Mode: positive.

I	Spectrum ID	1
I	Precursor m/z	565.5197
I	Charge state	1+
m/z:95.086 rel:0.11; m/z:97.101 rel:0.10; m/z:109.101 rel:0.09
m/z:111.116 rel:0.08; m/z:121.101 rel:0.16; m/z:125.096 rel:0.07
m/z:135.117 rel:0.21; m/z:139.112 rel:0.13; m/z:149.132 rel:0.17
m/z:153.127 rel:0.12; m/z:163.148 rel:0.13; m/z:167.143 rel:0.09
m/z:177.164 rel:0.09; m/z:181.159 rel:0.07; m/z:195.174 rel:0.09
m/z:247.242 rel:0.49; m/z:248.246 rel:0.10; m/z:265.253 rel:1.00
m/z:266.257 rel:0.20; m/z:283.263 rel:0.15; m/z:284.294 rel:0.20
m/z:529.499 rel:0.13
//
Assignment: Composition C36H69O4+; not identified further. Likely class: Fatty Acyls. (p = 1.00). RT 543 s.
Assigned peaks: 529.499 C36H65O2+ loss of 2 H2O; 283.263 C18H35O2+; 265.253 C18H33O+; 247.242 C18H31+; 195.174 C13H23O+; 181.159 C12H21O+; 177.164 C13H21+; 167.143 C11H19O+; 163.148 C12H19+; 153.127 C10H17O+; 149.132 C11H17+; 139.112 C9H15O+; 135.117 C10H15+; 125.096 C8H13O+; 121.101 C9H13+; 111.116 C8H15+; 109.101 C8H13+; 97.101 C7H13+; 95.086 C7H11+

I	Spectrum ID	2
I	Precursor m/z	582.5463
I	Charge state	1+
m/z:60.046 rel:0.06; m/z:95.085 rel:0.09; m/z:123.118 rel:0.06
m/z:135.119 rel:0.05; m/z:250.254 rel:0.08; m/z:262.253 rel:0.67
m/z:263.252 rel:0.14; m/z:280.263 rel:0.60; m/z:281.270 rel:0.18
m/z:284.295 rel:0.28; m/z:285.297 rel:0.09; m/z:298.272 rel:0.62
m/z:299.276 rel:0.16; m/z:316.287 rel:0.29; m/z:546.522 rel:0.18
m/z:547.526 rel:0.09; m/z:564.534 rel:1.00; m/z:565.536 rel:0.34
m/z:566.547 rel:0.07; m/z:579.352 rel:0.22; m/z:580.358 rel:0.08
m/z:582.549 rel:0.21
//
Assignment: C36H72NO4+; most likely C36H71NO4 as [M+H]+. No structure assigned. Likely class: Sphingolipids. (p = 0.99). RT 677 s.
Assigned peaks: 582.549 C36H72NO4+ precursor; 564.534 C36H70NO3+ loss of H2O; 284.295 C18H38NO+; 280.263 C18H34NO+; 262.253 C18H32N+; 250.254 C17H32N+; 123.118 C9H15+; 95.085 C7H11+

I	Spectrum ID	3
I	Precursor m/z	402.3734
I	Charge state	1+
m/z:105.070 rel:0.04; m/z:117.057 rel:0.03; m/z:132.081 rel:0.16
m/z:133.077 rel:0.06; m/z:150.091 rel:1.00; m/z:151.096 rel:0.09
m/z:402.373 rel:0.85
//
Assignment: C27H48NO+; most likely C27H47NO as [M+H]+. No structure assigned. (p = 0.77). RT 632 s.
Chance of each structure for C27H47NO [M+H]+: 18% N-octadecyl-3-phenylpropanamide, CCCCCCCCCCCCCCCCCCNC(=O)CCc1ccccc1; 11% CCCCCCCCCCCCCCCCCCNC(=O)c1ccc(CC)cc1 (in silico); 71% something else
Assigned peaks: 402.373 C27H48NO+ precursor; 150.091 C9H12NO+; 132.081 C9H10N+

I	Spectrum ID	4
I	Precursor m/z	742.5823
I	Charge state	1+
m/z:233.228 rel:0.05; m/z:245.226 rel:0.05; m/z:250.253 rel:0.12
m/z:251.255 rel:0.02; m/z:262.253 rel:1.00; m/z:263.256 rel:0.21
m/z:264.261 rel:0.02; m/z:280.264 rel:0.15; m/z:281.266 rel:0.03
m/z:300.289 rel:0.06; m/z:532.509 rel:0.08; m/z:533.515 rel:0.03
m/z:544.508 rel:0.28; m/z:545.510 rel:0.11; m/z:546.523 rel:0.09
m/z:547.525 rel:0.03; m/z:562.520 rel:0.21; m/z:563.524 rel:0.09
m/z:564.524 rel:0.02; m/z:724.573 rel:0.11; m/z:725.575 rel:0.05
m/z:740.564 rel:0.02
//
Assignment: C42H80NO9+; most likely C42H79NO9 as [M+H]+. No structure assigned. Likely class: Sphingolipids. (p = 1.00). RT 630 s.
Assigned peaks: 724.573 C42H78NO8+ loss of H2O; 562.520 C36H68NO3+; 546.523 C36H68NO2+; 544.508 C36H66NO2+; 532.509 C35H66NO2+; 300.289 C18H38NO2+; 280.264 C18H34NO+; 262.253 C18H32N+; 250.253 C17H32N+; 245.226 C18H29+

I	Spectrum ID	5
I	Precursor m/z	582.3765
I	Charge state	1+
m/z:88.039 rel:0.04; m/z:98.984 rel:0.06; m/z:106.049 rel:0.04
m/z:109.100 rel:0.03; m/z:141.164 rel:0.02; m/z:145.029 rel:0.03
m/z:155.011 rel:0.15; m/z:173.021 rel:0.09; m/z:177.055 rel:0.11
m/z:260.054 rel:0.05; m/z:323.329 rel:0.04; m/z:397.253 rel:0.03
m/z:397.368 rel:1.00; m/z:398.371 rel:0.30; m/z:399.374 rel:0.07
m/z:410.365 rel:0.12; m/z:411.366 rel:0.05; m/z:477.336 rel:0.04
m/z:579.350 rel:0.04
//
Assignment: Composition C28H57NO9P+; not identified further. Likely class: Glycerophospholipids. (p = 0.99). RT 539 s.
Assigned peaks: 397.368 C25H49O3+; 177.055 C10H9O3+; 173.021 C3H10O6P+; 98.984 H4O4P+

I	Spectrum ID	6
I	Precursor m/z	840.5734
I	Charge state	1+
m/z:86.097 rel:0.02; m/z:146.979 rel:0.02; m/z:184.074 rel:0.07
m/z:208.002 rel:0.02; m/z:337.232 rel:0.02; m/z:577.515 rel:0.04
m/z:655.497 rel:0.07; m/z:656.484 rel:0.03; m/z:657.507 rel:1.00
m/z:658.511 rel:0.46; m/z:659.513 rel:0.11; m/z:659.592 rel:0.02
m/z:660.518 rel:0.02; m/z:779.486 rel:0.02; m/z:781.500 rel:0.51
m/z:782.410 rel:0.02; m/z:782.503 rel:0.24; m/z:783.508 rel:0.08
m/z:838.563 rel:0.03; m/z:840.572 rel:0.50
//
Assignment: C44H84NNaO10P+; most likely C44H84NO10P as [M+Na]+. No structure assigned. Likely class: Glycerophospholipids. (p = 0.92). RT 545 s.
Assigned peaks: 840.572 C44H84NNaO10P+ precursor; 781.500 C41H75NaO10P+ loss of C3H9N

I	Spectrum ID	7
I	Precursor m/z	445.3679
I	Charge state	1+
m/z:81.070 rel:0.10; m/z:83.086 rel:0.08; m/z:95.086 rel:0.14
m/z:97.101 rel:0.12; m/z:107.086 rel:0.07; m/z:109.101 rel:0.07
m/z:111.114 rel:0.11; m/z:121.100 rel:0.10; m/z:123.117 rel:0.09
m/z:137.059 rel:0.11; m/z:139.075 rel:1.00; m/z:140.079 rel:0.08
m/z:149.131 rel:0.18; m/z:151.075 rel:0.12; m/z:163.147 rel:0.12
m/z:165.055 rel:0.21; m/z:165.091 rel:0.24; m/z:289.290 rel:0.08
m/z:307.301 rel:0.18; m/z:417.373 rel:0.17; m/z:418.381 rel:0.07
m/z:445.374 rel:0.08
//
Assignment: Composition C29H49O3+; not identified further. (p = 0.98). RT 644 s.
Chance of each structure for C29H48O3 [M+H]+: 8% Cc1c(C)c2c(c(C=O)c1O)CCC(C)(CCCC(C)CCCC(C)CCCC(C)C)O2; 4% CC(=CCC1=C(C)C(=O)C2(C)OC2(C)C1=O)CCCC(C)CCCC(C)CCCC(C)C; 88% something else
Assigned peaks: 417.373 C28H49O2+ loss of CO; 289.290 C21H37+; 165.091 C10H13O2+; 165.055 C9H9O3+; 151.075 C9H11O2+; 139.075 C8H11O2+; 137.059 C8H9O2+; 123.117 C9H15+; 109.101 C8H13+; 107.086 C8H11+; 97.101 C7H13+; 95.086 C7H11+; 83.086 C6H11+; 81.070 C6H9+

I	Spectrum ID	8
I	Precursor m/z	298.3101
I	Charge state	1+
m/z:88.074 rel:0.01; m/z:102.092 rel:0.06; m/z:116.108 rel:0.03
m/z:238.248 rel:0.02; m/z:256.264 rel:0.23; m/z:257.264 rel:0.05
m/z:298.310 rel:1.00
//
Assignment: C19H40NO+; most likely C19H39NO as [M+H]+. No structure assigned. Likely class: Fatty Acyls. (p = 0.91). RT 556 s.
Assigned peaks: 298.310 C19H40NO+ precursor; 256.264 C16H34NO+ loss of C3H6; 116.108 C6H14NO+; 102.092 C5H12NO+

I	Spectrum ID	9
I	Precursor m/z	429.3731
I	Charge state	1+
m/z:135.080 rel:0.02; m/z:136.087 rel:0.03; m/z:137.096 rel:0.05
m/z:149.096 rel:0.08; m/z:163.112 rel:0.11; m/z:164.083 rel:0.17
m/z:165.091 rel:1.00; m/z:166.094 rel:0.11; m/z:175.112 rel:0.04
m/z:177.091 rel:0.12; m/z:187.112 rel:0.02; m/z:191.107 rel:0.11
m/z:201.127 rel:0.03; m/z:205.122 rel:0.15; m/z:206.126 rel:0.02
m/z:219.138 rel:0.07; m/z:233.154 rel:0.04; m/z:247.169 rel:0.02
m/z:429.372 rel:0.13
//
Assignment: Composition C29H49O2+; not identified further. Likely class: Prenol lipids. (p = 0.96). RT 667 s.
Assigned peaks: 429.372 C29H49O2+ precursor; 219.138 C14H19O2+; 205.122 C13H17O2+; 191.107 C12H15O2+; 177.091 C11H13O2+; 165.091 C10H13O2+; 164.083 C10H12O2+•; 163.112 C11H15O+; 149.096 C10H13O+; 137.096 C9H13O+

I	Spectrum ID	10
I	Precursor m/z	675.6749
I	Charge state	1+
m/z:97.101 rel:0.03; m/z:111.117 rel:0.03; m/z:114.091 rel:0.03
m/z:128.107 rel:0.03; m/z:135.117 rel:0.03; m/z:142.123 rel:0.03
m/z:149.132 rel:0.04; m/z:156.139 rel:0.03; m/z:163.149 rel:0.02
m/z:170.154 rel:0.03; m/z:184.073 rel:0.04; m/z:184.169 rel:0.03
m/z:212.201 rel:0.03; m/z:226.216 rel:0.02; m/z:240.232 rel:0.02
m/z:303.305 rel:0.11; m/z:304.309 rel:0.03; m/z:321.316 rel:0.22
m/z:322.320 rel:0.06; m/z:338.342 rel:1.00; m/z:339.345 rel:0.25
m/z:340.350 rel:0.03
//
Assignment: Composition C44H87N2O2+; not identified further. Likely class: Fatty Acyls. (p = 0.99). RT 585 s.
Assigned peaks: 338.342 C22H44NO+; 321.316 C22H41O+; 303.305 C22H39+

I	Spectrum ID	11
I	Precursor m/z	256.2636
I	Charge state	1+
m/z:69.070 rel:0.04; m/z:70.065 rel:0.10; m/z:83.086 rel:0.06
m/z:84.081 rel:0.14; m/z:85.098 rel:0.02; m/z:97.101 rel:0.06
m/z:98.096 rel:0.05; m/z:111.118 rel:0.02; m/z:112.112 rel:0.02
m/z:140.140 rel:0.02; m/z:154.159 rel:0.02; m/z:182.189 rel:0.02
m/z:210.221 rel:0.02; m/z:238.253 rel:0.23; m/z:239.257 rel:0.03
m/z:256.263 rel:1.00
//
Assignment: C16H34NO+; most likely C16H33NO as [M+H]+. No structure assigned. (p = 0.97). RT 556 s.
Assigned peaks: 256.263 C16H34NO+ precursor; 238.253 C16H32N+ loss of H2O; 210.221 C14H28N+ loss of C2H6O; 154.159 C10H20N+; 112.112 C7H14N+; 98.096 C6H12N+; 97.101 C7H13+; 84.081 C5H10N+; 83.086 C6H11+; 70.065 C4H8N+; 69.070 C5H9+

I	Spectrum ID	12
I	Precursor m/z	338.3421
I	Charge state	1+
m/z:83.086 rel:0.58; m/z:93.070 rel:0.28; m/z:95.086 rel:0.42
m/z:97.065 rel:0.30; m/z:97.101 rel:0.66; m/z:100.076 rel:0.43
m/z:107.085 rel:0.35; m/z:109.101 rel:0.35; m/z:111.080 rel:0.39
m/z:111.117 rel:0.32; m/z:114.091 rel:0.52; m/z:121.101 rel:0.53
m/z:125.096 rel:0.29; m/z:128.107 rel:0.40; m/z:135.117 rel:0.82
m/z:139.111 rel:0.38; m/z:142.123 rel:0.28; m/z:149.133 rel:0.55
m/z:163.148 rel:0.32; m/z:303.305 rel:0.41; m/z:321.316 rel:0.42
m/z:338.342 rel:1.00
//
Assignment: Composition C22H44NO+; not identified further. Likely class: Fatty Acyls. (p = 1.00). RT 584 s.
Assigned peaks: 338.342 C22H44NO+ precursor; 321.316 C22H41O+ loss of NH3; 303.305 C22H39+ loss of H2O + NH3; 163.148 C12H19+; 149.133 C11H17+; 142.123 C8H16NO+; 139.111 C9H15O+; 135.117 C10H15+; 128.107 C7H14NO+; 125.096 C8H13O+; 121.101 C9H13+; 114.091 C6H12NO+; 111.117 C8H15+; 111.080 C7H11O+; 109.101 C8H13+; 107.085 C8H11+; 100.076 C5H10NO+; 97.101 C7H13+; 97.065 C6H9O+; 95.086 C7H11+; 93.070 C7H9+; 83.086 C6H11+

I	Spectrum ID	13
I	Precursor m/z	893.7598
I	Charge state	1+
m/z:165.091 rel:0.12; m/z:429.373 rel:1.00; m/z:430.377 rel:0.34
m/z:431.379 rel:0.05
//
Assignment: Composition C58H101O6+; not identified further. (p = 0.97). RT 635 s.
Assigned peaks: 429.373 C29H49O2+; 165.091 C10H13O2+

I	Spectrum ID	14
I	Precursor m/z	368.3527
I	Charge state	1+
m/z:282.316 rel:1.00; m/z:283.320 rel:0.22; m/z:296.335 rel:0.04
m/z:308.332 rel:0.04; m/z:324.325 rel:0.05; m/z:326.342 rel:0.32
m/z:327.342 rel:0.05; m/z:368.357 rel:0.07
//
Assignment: Composition C23H46NO2+; not identified further. (p = 0.99). RT 631 s.
Assigned peaks: 326.342 C21H44NO+ loss of C2H2O; 324.325 C21H42NO+ loss of C2H4O; 308.332 C21H42N+ loss of C2H4O2; 282.316 C19H40N+ loss of C4H6O2

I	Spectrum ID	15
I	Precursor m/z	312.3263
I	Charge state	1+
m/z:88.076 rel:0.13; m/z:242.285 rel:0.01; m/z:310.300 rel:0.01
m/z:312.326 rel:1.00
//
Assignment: C20H42NO+; most likely C20H41NO as [M+H]+. No structure assigned. (p = 0.95). RT 566 s.
Chance of each structure for C20H41NO [M+H]+: 11% N-hexadecylbutanamide, CCCCCCCCCCCCCCCCNC(=O)CCC; 9% N-hexadecyl-2-methylpropanamide, CCCCCCCCCCCCCCCCNC(=O)C(C)C; 80% something else
Assigned peaks: 312.326 C20H42NO+ precursor; 242.285 C16H36N+ loss of C4H6O; 88.076 C4H10NO+

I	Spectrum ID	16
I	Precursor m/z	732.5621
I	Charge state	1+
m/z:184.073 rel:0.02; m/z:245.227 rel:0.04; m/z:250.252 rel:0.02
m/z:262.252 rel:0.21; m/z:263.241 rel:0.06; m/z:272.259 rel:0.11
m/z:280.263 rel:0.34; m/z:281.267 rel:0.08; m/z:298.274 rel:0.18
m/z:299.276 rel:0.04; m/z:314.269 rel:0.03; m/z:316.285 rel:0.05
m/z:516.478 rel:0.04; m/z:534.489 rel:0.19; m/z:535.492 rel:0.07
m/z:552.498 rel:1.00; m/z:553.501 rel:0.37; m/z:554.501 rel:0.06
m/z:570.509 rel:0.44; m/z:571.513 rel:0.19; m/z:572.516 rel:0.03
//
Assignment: C40H78NO10+; most likely C40H77NO10 as [M+H]+. No structure assigned. Likely class: Sphingolipids. (p = 0.99). RT 578 s.
Assigned peaks: 570.509 C34H68NO5+; 552.498 C34H66NO4+; 534.489 C34H64NO3+; 316.285 C18H38NO3+; 298.274 C18H36NO2+; 280.263 C18H34NO+; 272.259 C16H34NO2+; 262.252 C18H32N+; 245.227 C18H29+

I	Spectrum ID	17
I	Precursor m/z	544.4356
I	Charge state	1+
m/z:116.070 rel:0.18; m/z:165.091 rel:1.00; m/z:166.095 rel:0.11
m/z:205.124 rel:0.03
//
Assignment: Composition C34H58NO4+; not identified further. Likely class: Prenol lipids. (p = 0.95). RT 570 s.
Assigned peaks: 165.091 C10H13O2+; 116.070 C5H10NO2+

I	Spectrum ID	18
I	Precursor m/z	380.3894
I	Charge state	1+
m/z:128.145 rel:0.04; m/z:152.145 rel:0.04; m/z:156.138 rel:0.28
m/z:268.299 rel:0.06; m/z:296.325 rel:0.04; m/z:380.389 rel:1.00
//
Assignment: Composition C25H50NO+; not identified further. (p = 0.95). RT 623 s.
Chance of each structure for C25H49NO [M+H]+: 23% N-[(Z)-octadec-9-enyl]heptanamide, CCCCCCCCC=CCCCCCCCCNC(=O)CCCCCC; 4% N-propyldocos-13-enamide, CCCCCCCCC=CCCCCCCCCCCCC(=O)NCCC; 73% something else
Assigned peaks: 380.389 C25H50NO+ precursor; 156.138 C9H18NO+

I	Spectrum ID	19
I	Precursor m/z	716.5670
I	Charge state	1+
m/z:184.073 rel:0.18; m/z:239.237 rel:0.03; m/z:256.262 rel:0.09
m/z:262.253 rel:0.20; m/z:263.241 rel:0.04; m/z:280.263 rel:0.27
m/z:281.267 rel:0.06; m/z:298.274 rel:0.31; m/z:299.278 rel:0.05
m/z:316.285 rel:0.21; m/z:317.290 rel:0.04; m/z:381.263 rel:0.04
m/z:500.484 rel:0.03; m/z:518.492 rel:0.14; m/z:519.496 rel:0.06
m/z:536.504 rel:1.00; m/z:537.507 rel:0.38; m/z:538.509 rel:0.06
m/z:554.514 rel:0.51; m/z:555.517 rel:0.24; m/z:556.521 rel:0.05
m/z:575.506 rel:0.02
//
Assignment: C40H78NO9+; most likely C40H77NO9 as [M+H]+. No structure assigned. Likely class: Fatty Acyls. (p = 0.99). RT 592 s.
Assigned peaks: 554.514 C34H68NO4+; 536.504 C34H66NO3+; 518.492 C34H64NO2+; 316.285 C18H38NO3+; 298.274 C18H36NO2+; 280.263 C18H34NO+; 262.253 C18H32N+; 184.073 C9H12O4+•

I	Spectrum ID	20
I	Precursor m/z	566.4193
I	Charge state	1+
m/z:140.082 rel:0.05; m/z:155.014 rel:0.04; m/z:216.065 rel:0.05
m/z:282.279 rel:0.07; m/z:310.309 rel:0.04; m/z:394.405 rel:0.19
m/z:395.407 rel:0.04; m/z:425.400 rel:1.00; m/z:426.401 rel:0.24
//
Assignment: Fragments are those of a lysophosphatidylethanolamine. Mass fits LPE 24:0, C29H60NO7P, as [M+H]+. RT 577 s.
Assigned peaks: 425.400 C27H53O3+; 394.405 C26H52NO+; 282.279 C18H36NO+

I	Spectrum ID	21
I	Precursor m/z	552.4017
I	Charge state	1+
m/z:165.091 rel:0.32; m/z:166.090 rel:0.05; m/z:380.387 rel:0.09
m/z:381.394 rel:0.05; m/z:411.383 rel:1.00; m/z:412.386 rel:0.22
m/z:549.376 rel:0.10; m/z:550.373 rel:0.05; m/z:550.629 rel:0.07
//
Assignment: LPE 23:0, C28H58NO7P, [M+H]+; lysophosphatidylethanolamine by its class-specific fragments. RT 555 s.
Assigned peaks: 411.383 C26H51O3+; 165.091 C10H13O2+

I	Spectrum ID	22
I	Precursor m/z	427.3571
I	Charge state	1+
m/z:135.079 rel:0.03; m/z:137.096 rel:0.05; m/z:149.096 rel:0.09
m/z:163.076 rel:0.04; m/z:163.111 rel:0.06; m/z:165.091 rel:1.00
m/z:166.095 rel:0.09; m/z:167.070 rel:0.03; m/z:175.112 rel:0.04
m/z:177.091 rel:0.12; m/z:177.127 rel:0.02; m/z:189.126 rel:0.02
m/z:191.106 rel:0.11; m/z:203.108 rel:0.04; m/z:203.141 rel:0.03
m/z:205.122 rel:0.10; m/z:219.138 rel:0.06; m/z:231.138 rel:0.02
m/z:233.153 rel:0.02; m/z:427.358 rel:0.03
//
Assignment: Composition C29H47O2+; not identified further. Likely class: Prenol lipids. (p = 0.94). RT 620 s.
Chance of each structure for C29H46O2 [M+H]+: 48% CC(C)=CCCC(C)=CCCC(C)CCCC1(C)CCc2c(C)c(O)c(C)c(C)c2O1; 52% something else
Assigned peaks: 427.358 C29H47O2+ precursor; 219.138 C14H19O2+; 205.122 C13H17O2+; 191.106 C12H15O2+; 177.091 C11H13O2+; 165.091 C10H13O2+; 163.111 C11H15O+; 149.096 C10H13O+; 137.096 C9H13O+

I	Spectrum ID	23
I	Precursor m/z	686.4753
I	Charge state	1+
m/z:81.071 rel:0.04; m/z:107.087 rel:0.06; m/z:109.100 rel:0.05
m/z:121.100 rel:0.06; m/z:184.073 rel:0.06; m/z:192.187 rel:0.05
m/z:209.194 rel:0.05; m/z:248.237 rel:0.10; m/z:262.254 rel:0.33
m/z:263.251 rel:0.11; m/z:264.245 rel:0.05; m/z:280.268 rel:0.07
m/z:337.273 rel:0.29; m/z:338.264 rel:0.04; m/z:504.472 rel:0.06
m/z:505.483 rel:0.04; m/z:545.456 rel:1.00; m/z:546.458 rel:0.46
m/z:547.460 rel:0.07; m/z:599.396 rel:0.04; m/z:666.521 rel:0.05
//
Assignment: Composition C37H69NO8P+; not identified further. Likely class: Glycerophospholipids. (p = 0.99). RT 596 s.
Assigned peaks: 545.456 C35H61O4+; 337.273 C21H37O3+; 248.237 C17H30N+; 184.073 C5H15NO4P+; 81.071 C6H9+

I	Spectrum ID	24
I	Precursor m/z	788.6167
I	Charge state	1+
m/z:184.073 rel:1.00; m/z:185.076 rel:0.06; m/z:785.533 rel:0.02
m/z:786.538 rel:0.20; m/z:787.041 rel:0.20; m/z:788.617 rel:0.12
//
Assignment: [M+H]+ of PC 36:1, C44H86NO8P (rule-based lipid annotation). RT 609 s.
Assigned peaks: 788.617 C44H87NO8P+ precursor; 184.073 C5H15NO4P+

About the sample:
Source given for the study: food metagenome
Acquired on: maXis
Preparation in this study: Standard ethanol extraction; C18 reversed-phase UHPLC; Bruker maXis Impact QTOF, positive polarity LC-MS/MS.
Extract: ethanol
Method: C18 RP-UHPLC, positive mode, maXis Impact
Study: GFOP - Food - Plate11 grain nut
